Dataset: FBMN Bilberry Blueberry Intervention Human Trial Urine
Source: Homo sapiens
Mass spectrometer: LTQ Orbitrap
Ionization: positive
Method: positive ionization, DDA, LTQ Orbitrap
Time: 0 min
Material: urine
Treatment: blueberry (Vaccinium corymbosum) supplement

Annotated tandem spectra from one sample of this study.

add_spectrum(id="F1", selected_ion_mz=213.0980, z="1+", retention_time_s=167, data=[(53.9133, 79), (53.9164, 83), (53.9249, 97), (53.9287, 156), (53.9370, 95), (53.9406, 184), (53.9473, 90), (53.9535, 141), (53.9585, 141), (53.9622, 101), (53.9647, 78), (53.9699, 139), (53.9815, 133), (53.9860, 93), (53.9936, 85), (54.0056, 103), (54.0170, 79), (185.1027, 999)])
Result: Not annotated.

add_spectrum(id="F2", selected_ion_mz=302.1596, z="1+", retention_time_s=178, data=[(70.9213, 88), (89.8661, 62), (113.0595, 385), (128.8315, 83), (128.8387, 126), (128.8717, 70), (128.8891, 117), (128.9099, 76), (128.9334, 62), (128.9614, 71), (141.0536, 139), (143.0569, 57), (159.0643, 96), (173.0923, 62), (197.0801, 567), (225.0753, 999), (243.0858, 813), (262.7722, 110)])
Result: Ion formula C14H24NO6+; adduct and structure open. (p = 0.98)

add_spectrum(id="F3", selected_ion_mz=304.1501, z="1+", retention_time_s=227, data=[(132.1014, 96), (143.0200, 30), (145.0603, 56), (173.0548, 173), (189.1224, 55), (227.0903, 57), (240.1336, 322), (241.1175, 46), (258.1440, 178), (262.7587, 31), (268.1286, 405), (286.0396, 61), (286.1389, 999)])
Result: Likely formula C12H21N3O6 ([M+H]+, ion C12H22N3O6+). (p = 0.97)

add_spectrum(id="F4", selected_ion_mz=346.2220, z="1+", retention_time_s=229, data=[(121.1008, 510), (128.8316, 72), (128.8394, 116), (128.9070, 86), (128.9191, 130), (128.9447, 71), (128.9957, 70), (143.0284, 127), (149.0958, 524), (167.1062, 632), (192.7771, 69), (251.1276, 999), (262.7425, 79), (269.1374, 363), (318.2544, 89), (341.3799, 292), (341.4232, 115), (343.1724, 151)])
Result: Ion formula C17H32NO6+; adduct and structure open. (p = 0.90)

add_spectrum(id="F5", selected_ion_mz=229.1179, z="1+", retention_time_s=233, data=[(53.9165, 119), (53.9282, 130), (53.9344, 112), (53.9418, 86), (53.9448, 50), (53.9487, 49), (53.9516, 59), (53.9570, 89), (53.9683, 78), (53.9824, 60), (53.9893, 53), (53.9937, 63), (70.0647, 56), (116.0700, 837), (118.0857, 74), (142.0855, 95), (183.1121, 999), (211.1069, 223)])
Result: Likely formula C10H16N2O4 ([M+H]+, ion C10H17N2O4+). (p = 0.93)

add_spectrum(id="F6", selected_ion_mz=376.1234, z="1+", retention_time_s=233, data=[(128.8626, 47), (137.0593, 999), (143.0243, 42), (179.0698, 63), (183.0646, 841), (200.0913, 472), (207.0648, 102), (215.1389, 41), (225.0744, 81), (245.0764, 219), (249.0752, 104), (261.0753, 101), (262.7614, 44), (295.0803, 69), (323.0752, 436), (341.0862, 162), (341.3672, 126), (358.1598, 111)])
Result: Ion formula C15H22NO10+; adduct and structure open. (p = 1.00)

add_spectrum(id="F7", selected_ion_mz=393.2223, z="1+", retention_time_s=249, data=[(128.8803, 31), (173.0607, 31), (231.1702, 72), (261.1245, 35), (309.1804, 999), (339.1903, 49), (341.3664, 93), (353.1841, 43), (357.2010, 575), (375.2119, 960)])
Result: Likely formula C17H32N2O8 ([M+H]+, ion C17H33N2O8+). (p = 0.92)

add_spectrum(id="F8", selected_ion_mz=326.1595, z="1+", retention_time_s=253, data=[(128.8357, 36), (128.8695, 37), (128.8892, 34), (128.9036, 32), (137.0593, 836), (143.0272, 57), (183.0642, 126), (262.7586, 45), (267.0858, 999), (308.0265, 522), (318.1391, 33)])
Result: Ion formula C16H24NO6+; adduct and structure open. (p = 0.95)
